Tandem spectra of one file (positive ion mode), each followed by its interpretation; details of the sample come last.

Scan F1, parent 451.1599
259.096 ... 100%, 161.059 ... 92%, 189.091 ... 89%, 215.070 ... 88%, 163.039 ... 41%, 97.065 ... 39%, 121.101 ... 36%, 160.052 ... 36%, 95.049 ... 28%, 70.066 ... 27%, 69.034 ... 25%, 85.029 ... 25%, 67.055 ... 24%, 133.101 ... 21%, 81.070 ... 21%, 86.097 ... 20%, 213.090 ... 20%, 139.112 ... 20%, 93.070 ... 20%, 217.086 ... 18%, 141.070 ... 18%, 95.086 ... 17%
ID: Level 4: C22H26O10 | [M+H]+. Energy setting: 27.5.
Peak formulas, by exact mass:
  259.096: C15H15O4+
  217.086: C13H13O3+
  215.070: C13H11O3+
  213.090: C14H13O2+
  189.091: C12H13O2+
  163.039: C9H7O3+
  161.059: C10H9O2+
  160.052: C10H8O2+•
  141.070: C11H9+
  139.112: C9H15O+
  133.101: C10H13+
  121.101: C9H13+
  97.065: C6H9O+
  95.086: C7H11+
  95.049: C6H7O+
  93.070: C7H9+
  85.029: C4H5O2+
  81.070: C6H9+
  69.034: C4H5O+
  67.055: C5H7+

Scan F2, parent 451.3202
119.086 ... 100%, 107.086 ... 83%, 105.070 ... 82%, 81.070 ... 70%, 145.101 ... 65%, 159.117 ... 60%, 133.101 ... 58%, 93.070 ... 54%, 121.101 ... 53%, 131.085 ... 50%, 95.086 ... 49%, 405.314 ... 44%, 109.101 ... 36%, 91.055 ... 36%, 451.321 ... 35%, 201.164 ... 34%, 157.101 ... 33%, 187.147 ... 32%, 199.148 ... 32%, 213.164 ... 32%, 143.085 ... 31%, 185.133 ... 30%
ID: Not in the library, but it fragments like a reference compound (CC1(C(=O)O)CCC2(C)CCC3(C)C(=C2C1)CC(=O)C1C2(C)CCC(=O)C(C)(C)C2CCC13C) offset by -18.0106 = -H2O. That gives C30H43O3+. Suggests water lost: an anhydro form, or an in-source dehydration ion of the same compound. The scaffold is a hypothesis. Energy setting: 27.5.
Peak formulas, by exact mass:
  451.321: precursor
  199.148: C15H19+
  187.147: C14H19+
  159.117: C12H15+
  157.101: C12H13+
  145.101: C11H13+
  143.085: C11H11+
  133.101: C10H13+
  131.085: C10H11+
  121.101: C9H13+
  119.086: C9H11+
  109.101: C8H13+
  107.086: C8H11+
  105.070: C8H9+
  95.086: C7H11+
  93.070: C7H9+
  91.055: C7H7+
  81.070: C6H9+

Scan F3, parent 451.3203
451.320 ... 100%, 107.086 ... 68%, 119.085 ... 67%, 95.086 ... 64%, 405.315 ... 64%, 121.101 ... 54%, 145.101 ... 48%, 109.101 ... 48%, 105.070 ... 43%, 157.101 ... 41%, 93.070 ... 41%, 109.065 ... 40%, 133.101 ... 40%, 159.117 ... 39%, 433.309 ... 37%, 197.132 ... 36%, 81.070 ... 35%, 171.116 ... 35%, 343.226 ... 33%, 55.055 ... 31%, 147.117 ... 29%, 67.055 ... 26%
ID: Ion formula C30H43O3+; adduct and structure open. (p = 1.00). Energy setting: 27.5.
Peak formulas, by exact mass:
  451.320: precursor
  405.315: C29H41O+ loss of CH2O2
  343.226: C22H31O3+
  197.132: C15H17+
  171.116: C13H15+
  159.117: C12H15+
  157.101: C12H13+
  147.117: C11H15+
  145.101: C11H13+
  133.101: C10H13+
  121.101: C9H13+
  119.085: C9H11+
  109.101: C8H13+
  109.065: C7H9O+
  107.086: C8H11+
  105.070: C8H9+
  95.086: C7H11+
  93.070: C7H9+
  81.070: C6H9+
  67.055: C5H7+
  55.055: C4H7+

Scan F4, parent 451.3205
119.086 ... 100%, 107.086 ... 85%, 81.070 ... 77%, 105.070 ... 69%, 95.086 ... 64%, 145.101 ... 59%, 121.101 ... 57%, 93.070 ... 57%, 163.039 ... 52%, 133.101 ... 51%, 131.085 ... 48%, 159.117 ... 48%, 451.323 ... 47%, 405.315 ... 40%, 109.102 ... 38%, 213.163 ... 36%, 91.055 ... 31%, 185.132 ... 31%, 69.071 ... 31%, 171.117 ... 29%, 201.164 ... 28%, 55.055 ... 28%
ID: Level 3: related to the [M+H-H2O]+ ion of enoxolone, CC1(C(=O)O)CCC2(C)CCC3(C)C(=CC(=O)C4C5(C)CCC(O)C(C)(C)C5CCC43C)C2C1, with -H2 (-2.0157 Da). That gives C30H43O3+. The scaffold is a hypothesis. Energy setting: 27.5.
Peak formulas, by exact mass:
  451.323: precursor
  405.315: C29H41O+ loss of CH2O2
  201.164: C15H21+
  185.132: C14H17+
  171.117: C13H15+
  159.117: C12H15+
  145.101: C11H13+
  133.101: C10H13+
  131.085: C10H11+
  121.101: C9H13+
  119.086: C9H11+
  109.102: C8H13+
  107.086: C8H11+
  105.070: C8H9+
  95.086: C7H11+
  93.070: C7H9+
  91.055: C7H7+
  81.070: C6H9+
  69.071: C5H9+
  55.055: C4H7+

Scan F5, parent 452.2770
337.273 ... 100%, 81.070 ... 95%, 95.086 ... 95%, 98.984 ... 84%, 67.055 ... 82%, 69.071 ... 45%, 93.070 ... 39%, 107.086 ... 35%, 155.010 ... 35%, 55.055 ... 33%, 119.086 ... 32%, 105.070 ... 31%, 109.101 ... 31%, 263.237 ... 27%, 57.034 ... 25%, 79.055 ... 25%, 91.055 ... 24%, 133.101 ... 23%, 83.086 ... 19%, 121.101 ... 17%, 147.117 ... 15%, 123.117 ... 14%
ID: Ion formula C21H43NO7P+; adduct and structure open. Class: Glycerophospholipids. (p = 0.99). Energy setting: 27.5.
Peak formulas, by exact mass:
  263.237: C18H31O+
  155.010: C3H8O5P+
  147.117: C11H15+
  133.101: C10H13+
  123.117: C9H15+
  121.101: C9H13+
  119.086: C9H11+
  109.101: C8H13+
  107.086: C8H11+
  105.070: C8H9+
  98.984: H4O4P+
  95.086: C7H11+
  93.070: C7H9+
  91.055: C7H7+
  83.086: C6H11+
  81.070: C6H9+
  79.055: C6H7+
  69.071: C5H9+
  67.055: C5H7+
  57.034: C3H5O+
  55.055: C4H7+

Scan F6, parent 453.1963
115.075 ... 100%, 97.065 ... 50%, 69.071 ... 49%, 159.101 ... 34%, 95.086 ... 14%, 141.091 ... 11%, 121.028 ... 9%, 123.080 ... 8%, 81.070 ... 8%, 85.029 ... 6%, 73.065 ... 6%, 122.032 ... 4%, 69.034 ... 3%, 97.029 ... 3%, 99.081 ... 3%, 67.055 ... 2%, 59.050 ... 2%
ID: Ion formula C19H33O12+; adduct and structure open. (p = 0.93). Energy setting: 27.5.
Peak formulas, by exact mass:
  159.101: C8H15O3+
  141.091: C8H13O2+
  123.080: C8H11O+
  121.028: C7H5O2+
  115.075: C6H11O2+
  97.065: C6H9O+
  95.086: C7H11+
  85.029: C4H5O2+
  81.070: C6H9+
  73.065: C4H9O+
  69.071: C5H9+

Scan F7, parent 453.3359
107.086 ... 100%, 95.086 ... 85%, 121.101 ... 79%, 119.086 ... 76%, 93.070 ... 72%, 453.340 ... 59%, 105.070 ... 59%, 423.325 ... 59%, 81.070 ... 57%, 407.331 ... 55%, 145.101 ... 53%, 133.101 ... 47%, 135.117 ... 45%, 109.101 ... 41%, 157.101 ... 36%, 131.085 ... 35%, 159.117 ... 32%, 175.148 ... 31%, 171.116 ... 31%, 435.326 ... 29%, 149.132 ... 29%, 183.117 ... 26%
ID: [M+H-H2O]+ of enoxolone (C30H46O4); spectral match. CC1(C(=O)O)CCC2(C)CCC3(C)C(=CC(=O)C4C5(C)CCC(O)C(C)(C)C5CCC43C)C2C1. Class: Lipids and lipid-like molecules > Prenol lipids. Energy setting: 27.5.
Peak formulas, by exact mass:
  453.340: precursor
  435.326: C30H43O2+ loss of H2O
  407.331: C29H43O+ loss of CH2O2
  183.117: C14H15+
  175.148: C13H19+
  171.116: C13H15+
  159.117: C12H15+
  157.101: C12H13+
  149.132: C11H17+
  145.101: C11H13+
  135.117: C10H15+
  133.101: C10H13+
  131.085: C10H11+
  121.101: C9H13+
  119.086: C9H11+
  109.101: C8H13+
  107.086: C8H11+
  105.070: C8H9+
  95.086: C7H11+
  93.070: C7H9+
  81.070: C6H9+

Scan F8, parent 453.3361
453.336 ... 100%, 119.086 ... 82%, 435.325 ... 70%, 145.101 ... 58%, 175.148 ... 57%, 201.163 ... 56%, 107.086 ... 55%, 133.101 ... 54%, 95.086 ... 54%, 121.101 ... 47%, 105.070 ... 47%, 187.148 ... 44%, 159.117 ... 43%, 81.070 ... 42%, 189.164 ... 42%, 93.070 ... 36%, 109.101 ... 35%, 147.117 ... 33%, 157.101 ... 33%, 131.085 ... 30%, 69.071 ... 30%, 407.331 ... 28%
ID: Ion formula C30H45O3+; adduct and structure open. Class: Prenol lipids. (p = 1.00). Energy setting: 27.5.
Peak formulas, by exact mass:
  453.336: precursor
  435.325: C30H43O2+ loss of H2O
  407.331: C29H43O+ loss of CH2O2
  201.163: C15H21+
  189.164: C14H21+
  187.148: C14H19+
  175.148: C13H19+
  159.117: C12H15+
  157.101: C12H13+
  147.117: C11H15+
  145.101: C11H13+
  133.101: C10H13+
  131.085: C10H11+
  121.101: C9H13+
  119.086: C9H11+
  109.101: C8H13+
  107.086: C8H11+
  105.070: C8H9+
  95.086: C7H11+
  93.070: C7H9+
  81.070: C6H9+
  69.071: C5H9+

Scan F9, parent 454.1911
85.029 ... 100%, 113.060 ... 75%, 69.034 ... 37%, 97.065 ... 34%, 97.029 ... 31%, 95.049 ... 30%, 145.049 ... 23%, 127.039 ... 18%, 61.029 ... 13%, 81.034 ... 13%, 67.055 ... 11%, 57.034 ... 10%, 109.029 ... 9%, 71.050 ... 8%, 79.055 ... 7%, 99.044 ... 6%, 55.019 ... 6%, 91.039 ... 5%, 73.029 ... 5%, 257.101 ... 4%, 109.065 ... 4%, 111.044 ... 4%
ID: Likely formula C18H28O12 ([M+NH4]+, ion C18H32NO12+). (p = 0.99). Energy setting: 27.5.
Peak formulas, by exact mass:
  145.049: C6H9O4+
  127.039: C6H7O3+
  113.060: C6H9O2+
  109.029: C6H5O2+
  99.044: C5H7O2+
  97.065: C6H9O+
  97.029: C5H5O2+
  95.049: C6H7O+
  91.039: C3H7O3+
  85.029: C4H5O2+
  81.034: C5H5O+
  79.055: C6H7+
  73.029: C3H5O2+
  71.050: C4H7O+
  69.034: C4H5O+
  67.055: C5H7+
  61.029: C2H5O2+
  57.034: C3H5O+
  55.019: C3H3O+

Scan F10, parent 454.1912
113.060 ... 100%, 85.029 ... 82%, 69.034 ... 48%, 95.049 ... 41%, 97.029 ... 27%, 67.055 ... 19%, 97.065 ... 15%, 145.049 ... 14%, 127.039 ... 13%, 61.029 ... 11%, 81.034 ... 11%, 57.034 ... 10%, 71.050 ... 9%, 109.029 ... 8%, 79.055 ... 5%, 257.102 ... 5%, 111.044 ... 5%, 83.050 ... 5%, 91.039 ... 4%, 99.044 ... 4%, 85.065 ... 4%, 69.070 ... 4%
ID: Likely formula C18H28O12 ([M+NH4]+, ion C18H32NO12+). (p = 0.98). Energy setting: 27.5.
Peak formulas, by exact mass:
  257.102: C12H17O6+
  145.049: C6H9O4+
  127.039: C6H7O3+
  113.060: C6H9O2+
  111.044: C6H7O2+
  109.029: C6H5O2+
  99.044: C5H7O2+
  97.065: C6H9O+
  97.029: C5H5O2+
  95.049: C6H7O+
  91.039: C3H7O3+
  85.065: C5H9O+
  85.029: C4H5O2+
  83.050: C5H7O+
  81.034: C5H5O+
  79.055: C6H7+
  71.050: C4H7O+
  69.070: C5H9+
  69.034: C4H5O+
  67.055: C5H7+
  61.029: C2H5O2+
  57.034: C3H5O+

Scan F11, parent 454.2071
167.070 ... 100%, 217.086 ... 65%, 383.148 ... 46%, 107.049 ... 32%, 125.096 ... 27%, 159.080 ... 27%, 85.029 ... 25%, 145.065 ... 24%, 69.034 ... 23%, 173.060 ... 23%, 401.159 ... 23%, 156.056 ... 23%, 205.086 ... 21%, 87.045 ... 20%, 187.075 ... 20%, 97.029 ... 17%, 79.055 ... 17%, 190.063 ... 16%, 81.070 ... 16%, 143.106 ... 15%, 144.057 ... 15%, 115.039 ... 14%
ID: Likely formula C22H28O9 ([M+NH4]+, ion C22H32NO9+). (p = 0.97). Energy setting: 27.5.
Peak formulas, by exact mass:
  401.159: C22H25O7+ loss of 2 H2O + NH3
  217.086: C13H13O3+
  205.086: C12H13O3+
  190.063: C11H10O3+•
  187.075: C12H11O2+
  173.060: C11H9O2+
  167.070: C9H11O3+
  159.080: C11H11O+
  156.056: C11H8O+•
  145.065: C10H9O+
  144.057: C10H8O+•
  143.106: C8H15O2+
  125.096: C8H13O+
  115.039: C5H7O3+
  107.049: C7H7O+
  97.029: C5H5O2+
  87.045: C4H7O2+
  85.029: C4H5O2+
  81.070: C6H9+
  79.055: C6H7+
  69.034: C4H5O+

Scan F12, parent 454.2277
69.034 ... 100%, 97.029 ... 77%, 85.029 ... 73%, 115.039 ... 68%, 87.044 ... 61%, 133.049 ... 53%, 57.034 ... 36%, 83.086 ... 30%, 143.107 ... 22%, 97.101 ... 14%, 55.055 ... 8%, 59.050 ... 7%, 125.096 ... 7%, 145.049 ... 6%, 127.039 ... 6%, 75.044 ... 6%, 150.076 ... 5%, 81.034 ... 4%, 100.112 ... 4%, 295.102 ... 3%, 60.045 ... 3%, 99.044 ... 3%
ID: Likely formula C19H32O11 ([M+NH4]+, ion C19H36NO11+). (p = 0.96). Energy setting: 27.5.
Peak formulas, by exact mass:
  150.076: C5H12NO4+
  145.049: C6H9O4+
  143.107: C8H15O2+
  133.049: C5H9O4+
  127.039: C6H7O3+
  125.096: C8H13O+
  115.039: C5H7O3+
  97.101: C7H13+
  97.029: C5H5O2+
  87.044: C4H7O2+
  85.029: C4H5O2+
  83.086: C6H11+
  81.034: C5H5O+
  75.044: C3H7O2+
  69.034: C4H5O+
  59.050: C3H7O+
  57.034: C3H5O+
  55.055: C4H7+

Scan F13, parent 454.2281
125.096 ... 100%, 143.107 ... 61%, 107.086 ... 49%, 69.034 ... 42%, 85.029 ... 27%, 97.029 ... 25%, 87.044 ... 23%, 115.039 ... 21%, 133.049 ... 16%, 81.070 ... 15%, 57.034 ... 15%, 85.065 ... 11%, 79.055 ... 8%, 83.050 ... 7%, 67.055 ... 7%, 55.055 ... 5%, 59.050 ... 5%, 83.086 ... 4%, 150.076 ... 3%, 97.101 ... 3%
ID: Likely formula C19H32O11 ([M+NH4]+, ion C19H36NO11+). Class: Fatty Acyls. (p = 0.96). Energy setting: 27.5.
Chance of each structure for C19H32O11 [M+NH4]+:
  CC(=O)CCC=C(C)COC1OC(COC2OCC(O)(CO)C2O)C(O)C(O)C1O (in silico), p=0.15
  none of these, p=0.85
Peak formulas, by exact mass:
  143.107: C8H15O2+
  133.049: C5H9O4+
  125.096: C8H13O+
  115.039: C5H7O3+
  107.086: C8H11+
  97.029: C5H5O2+
  87.044: C4H7O2+
  85.065: C5H9O+
  85.029: C4H5O2+
  83.086: C6H11+
  83.050: C5H7O+
  81.070: C6H9+
  79.055: C6H7+
  69.034: C4H5O+
  67.055: C5H7+
  59.050: C3H7O+
  57.034: C3H5O+
  55.055: C4H7+

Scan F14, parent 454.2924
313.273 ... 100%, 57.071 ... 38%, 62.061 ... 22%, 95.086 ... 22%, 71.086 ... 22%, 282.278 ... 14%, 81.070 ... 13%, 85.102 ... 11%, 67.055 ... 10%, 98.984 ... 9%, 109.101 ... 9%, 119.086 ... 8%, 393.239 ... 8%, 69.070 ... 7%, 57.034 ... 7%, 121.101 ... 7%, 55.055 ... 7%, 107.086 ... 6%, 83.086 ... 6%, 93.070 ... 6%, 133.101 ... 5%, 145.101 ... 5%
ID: Level 3: LPE 16:0 | C21H44NO7P | [M+H]+. Branching and the place of the chain on the backbone are not determined. Energy setting: 27.5.
Peak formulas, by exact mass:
  393.239: C19H38O6P+ loss of C2H7NO
  313.273: C19H37O3+
  145.101: C11H13+
  133.101: C10H13+
  121.101: C9H13+
  119.086: C9H11+
  109.101: C8H13+
  107.086: C8H11+
  98.984: H4O4P+
  95.086: C7H11+
  93.070: C7H9+
  85.102: C6H13+
  83.086: C6H11+
  81.070: C6H9+
  71.086: C5H11+
  69.070: C5H9+
  67.055: C5H7+
  62.061: C2H8NO+
  57.071: C4H9+
  57.034: C3H5O+
  55.055: C4H7+

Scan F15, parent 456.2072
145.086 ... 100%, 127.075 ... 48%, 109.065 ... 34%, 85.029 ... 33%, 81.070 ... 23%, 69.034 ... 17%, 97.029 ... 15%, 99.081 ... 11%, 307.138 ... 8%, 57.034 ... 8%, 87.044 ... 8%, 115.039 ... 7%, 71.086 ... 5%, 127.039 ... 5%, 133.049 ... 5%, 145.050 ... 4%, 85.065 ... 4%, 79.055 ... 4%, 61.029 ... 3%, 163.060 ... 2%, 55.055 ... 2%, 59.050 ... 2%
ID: Likely formula C18H30O12 ([M+NH4]+, ion C18H34NO12+). (p = 0.99). Energy setting: 27.5.
Peak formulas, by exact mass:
  307.138: C13H23O8+
  145.086: C7H13O3+
  145.050: C6H9O4+
  133.049: C5H9O4+
  127.075: C7H11O2+
  127.039: C6H7O3+
  115.039: C5H7O3+
  109.065: C7H9O+
  99.081: C6H11O+
  97.029: C5H5O2+
  87.044: C4H7O2+
  85.029: C4H5O2+
  81.070: C6H9+
  71.086: C5H11+
  69.034: C4H5O+
  57.034: C3H5O+

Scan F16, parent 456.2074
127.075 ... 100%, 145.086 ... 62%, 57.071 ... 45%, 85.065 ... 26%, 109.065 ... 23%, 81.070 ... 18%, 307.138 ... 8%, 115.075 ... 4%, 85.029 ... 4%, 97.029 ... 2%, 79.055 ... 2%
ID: Likely formula C18H30O12 ([M+NH4]+, ion C18H34NO12+). (p = 0.94). Energy setting: 27.5.
Peak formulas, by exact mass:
  307.138: C13H23O8+
  145.086: C7H13O3+
  127.075: C7H11O2+
  115.075: C6H11O2+
  109.065: C7H9O+
  85.065: C5H9O+
  81.070: C6H9+
  57.071: C4H9+

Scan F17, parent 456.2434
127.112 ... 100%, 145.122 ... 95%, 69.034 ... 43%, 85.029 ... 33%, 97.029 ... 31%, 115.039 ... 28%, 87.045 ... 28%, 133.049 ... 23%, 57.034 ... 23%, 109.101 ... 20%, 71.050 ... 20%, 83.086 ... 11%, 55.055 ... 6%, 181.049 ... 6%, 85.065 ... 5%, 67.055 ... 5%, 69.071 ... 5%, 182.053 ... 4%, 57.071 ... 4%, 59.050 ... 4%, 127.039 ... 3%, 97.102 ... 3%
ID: Likely formula C19H34O11 ([M+NH4]+, ion C19H38NO11+). Class: Fatty Acyls. (p = 0.98). Energy setting: 27.5.
Peak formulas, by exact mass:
  181.049: C9H9O4+
  145.122: C8H17O2+
  133.049: C5H9O4+
  127.112: C8H15O+
  115.039: C5H7O3+
  109.101: C8H13+
  97.029: C5H5O2+
  87.045: C4H7O2+
  85.065: C5H9O+
  85.029: C4H5O2+
  83.086: C6H11+
  71.050: C4H7O+
  69.071: C5H9+
  69.034: C4H5O+
  67.055: C5H7+
  57.034: C3H5O+
  55.055: C4H7+

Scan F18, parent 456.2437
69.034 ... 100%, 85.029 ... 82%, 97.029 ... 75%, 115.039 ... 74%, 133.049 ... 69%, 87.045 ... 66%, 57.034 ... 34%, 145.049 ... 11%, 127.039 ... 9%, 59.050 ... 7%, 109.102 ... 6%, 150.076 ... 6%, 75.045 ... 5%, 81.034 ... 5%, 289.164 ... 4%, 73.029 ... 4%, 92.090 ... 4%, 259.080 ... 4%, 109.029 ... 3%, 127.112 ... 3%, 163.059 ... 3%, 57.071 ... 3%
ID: Likely formula C19H34O11 ([M+NH4]+, ion C19H38NO11+). (p = 0.97). Energy setting: 27.5.
Peak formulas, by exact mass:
  150.076: C5H12NO4+
  145.049: C6H9O4+
  133.049: C5H9O4+
  127.039: C6H7O3+
  115.039: C5H7O3+
  109.102: C8H13+
  97.029: C5H5O2+
  87.045: C4H7O2+
  85.029: C4H5O2+
  81.034: C5H5O+
  75.045: C3H7O2+
  69.034: C4H5O+
  59.050: C3H7O+
  57.034: C3H5O+

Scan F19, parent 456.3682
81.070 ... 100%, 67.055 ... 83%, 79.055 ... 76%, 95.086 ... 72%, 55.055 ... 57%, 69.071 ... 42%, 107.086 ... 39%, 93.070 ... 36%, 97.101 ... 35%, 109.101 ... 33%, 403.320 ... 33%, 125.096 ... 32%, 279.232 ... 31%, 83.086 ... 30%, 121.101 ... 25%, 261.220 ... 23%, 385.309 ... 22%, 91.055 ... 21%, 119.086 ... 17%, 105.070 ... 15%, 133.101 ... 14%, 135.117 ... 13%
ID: Likely formula C26H46O5 ([M+NH4]+, ion C26H50NO5+). (p = 0.97). Energy setting: 27.5.
Peak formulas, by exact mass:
  403.320: C26H43O3+ loss of 2 H2O + NH3
  279.232: C18H31O2+
  135.117: C10H15+
  133.101: C10H13+
  125.096: C8H13O+
  121.101: C9H13+
  119.086: C9H11+
  109.101: C8H13+
  107.086: C8H11+
  105.070: C8H9+
  97.101: C7H13+
  95.086: C7H11+
  93.070: C7H9+
  91.055: C7H7+
  83.086: C6H11+
  81.070: C6H9+
  79.055: C6H7+
  69.071: C5H9+
  67.055: C5H7+
  55.055: C4H7+

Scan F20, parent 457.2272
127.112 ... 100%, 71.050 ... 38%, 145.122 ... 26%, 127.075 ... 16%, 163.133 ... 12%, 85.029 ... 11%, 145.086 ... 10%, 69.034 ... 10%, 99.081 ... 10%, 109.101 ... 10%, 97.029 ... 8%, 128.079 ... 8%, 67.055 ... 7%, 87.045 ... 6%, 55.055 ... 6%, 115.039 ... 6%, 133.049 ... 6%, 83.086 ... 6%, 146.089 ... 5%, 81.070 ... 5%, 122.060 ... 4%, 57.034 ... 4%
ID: Ion formula C19H37O12+; adduct and structure open. Class: Fatty Acyls. (p = 1.00). Energy setting: 27.5.
Peak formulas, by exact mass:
  163.133: C8H19O3+
  145.122: C8H17O2+
  145.086: C7H13O3+
  133.049: C5H9O4+
  127.112: C8H15O+
  127.075: C7H11O2+
  115.039: C5H7O3+
  109.101: C8H13+
  99.081: C6H11O+
  97.029: C5H5O2+
  87.045: C4H7O2+
  85.029: C4H5O2+
  83.086: C6H11+
  81.070: C6H9+
  71.050: C4H7O+
  69.034: C4H5O+
  67.055: C5H7+
  57.034: C3H5O+
  55.055: C4H7+

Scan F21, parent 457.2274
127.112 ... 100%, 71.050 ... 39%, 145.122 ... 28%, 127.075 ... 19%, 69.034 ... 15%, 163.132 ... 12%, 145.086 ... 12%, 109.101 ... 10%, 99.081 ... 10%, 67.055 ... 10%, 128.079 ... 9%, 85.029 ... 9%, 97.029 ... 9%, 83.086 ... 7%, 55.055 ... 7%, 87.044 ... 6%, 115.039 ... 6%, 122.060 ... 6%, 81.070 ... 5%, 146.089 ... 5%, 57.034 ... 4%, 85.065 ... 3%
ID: Likely formula C19H36O12 ([M+H]+, ion C19H37O12+). Class: Fatty Acyls. (p = 0.94). Energy setting: 27.5.
Peak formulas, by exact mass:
  163.132: C8H19O3+
  145.122: C8H17O2+
  145.086: C7H13O3+
  127.112: C8H15O+
  127.075: C7H11O2+
  115.039: C5H7O3+
  109.101: C8H13+
  99.081: C6H11O+
  97.029: C5H5O2+
  87.044: C4H7O2+
  85.029: C4H5O2+
  83.086: C6H11+
  81.070: C6H9+
  71.050: C4H7O+
  69.034: C4H5O+
  67.055: C5H7+
  57.034: C3H5O+
  55.055: C4H7+

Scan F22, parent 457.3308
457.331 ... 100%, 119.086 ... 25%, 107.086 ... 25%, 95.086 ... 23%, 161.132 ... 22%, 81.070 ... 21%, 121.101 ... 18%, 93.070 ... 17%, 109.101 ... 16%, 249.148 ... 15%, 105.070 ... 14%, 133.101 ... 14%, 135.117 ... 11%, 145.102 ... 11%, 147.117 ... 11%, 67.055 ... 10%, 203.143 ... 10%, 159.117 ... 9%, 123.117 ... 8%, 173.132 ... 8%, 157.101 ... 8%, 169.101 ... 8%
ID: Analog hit: a known compound | CC(C(O)C=CC(C)(C)O)C1CCC2(C)C3C(=O)C=C4C(CCC(O)C4(C)C)C3(C)CCC12C | [M+H]+ | delta -16.0313 | -CH4. Formula C29H44O4, [M+H]+. Treat the relationship as a lead only. Energy setting: 27.5.
Peak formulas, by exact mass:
  457.331: precursor
  203.143: C14H19O+
  173.132: C13H17+
  169.101: C13H13+
  161.132: C12H17+
  159.117: C12H15+
  157.101: C12H13+
  147.117: C11H15+
  145.102: C11H13+
  135.117: C10H15+
  133.101: C10H13+
  123.117: C9H15+
  121.101: C9H13+
  119.086: C9H11+
  109.101: C8H13+
  107.086: C8H11+
  105.070: C8H9+
  95.086: C7H11+
  93.070: C7H9+
  81.070: C6H9+
  67.055: C5H7+

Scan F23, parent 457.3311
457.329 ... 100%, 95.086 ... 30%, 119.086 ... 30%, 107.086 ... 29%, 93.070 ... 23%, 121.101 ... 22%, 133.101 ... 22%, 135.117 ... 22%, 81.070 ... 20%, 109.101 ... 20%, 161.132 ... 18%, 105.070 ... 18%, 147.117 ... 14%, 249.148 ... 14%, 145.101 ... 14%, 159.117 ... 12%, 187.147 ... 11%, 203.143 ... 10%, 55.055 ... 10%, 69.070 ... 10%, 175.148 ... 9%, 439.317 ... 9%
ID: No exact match. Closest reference: a known compound, CC(=CCCC(C)C1CCC2(C)C3=CCC4C(C)(C)C(=O)CCC4(C)C3CCC12C)C(=O)O ([M+H]+ 455.3520), shifted by +1.9793 (+O -CH2). Likely C29H44O4, observed as [M+H]+. The scaffold is a hypothesis. Energy setting: 27.5.
Peak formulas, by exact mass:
  457.329: precursor
  249.148: C15H21O3+
  203.143: C14H19O+
  187.147: C14H19+
  175.148: C13H19+
  161.132: C12H17+
  159.117: C12H15+
  147.117: C11H15+
  145.101: C11H13+
  135.117: C10H15+
  133.101: C10H13+
  121.101: C9H13+
  119.086: C9H11+
  109.101: C8H13+
  107.086: C8H11+
  105.070: C8H9+
  95.086: C7H11+
  93.070: C7H9+
  81.070: C6H9+
  69.070: C5H9+
  55.055: C4H7+

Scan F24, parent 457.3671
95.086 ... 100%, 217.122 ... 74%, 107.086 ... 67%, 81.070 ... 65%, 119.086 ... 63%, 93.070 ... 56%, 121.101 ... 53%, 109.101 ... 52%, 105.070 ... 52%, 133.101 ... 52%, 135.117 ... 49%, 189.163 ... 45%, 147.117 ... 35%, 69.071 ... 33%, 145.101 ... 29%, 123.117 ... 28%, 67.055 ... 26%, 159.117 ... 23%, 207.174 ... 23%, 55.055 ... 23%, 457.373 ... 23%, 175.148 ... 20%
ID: Likely formula C30H48O3 ([M+H]+, ion C30H49O3+). Class: Prenol lipids. (p = 0.93). Energy setting: 27.5.
Peak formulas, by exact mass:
  457.373: precursor
  217.122: C14H17O2+
  207.174: C14H23O+
  189.163: C14H21+
  175.148: C13H19+
  159.117: C12H15+
  147.117: C11H15+
  145.101: C11H13+
  135.117: C10H15+
  133.101: C10H13+
  123.117: C9H15+
  121.101: C9H13+
  119.086: C9H11+
  109.101: C8H13+
  107.086: C8H11+
  105.070: C8H9+
  95.086: C7H11+
  93.070: C7H9+
  81.070: C6H9+
  69.071: C5H9+
  67.055: C5H7+
  55.055: C4H7+

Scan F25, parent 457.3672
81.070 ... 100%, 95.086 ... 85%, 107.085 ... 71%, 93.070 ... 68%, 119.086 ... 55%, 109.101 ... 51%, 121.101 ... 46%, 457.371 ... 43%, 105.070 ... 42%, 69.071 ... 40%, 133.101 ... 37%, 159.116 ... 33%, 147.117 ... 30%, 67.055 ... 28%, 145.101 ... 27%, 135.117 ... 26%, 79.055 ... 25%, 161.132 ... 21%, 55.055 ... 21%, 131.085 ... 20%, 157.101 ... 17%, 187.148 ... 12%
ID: Likely formula C30H48O3 ([M+H]+, ion C30H49O3+). Class: Prenol lipids. (p = 0.94). Energy setting: 27.5.
Peak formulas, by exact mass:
  457.371: precursor
  187.148: C14H19+
  161.132: C12H17+
  159.116: C12H15+
  157.101: C12H13+
  147.117: C11H15+
  145.101: C11H13+
  135.117: C10H15+
  133.101: C10H13+
  131.085: C10H11+
  121.101: C9H13+
  119.086: C9H11+
  109.101: C8H13+
  107.085: C8H11+
  105.070: C8H9+
  95.086: C7H11+
  93.070: C7H9+
  81.070: C6H9+
  79.055: C6H7+
  69.071: C5H9+
  67.055: C5H7+
  55.055: C4H7+

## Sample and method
Organism listed for the study: Crataegus pinnatifida
Mass spectrometer: Q Exactive
Dataset: Reference metabolome of Crataegus pinnatifida, several tissues, redundant spectra removed
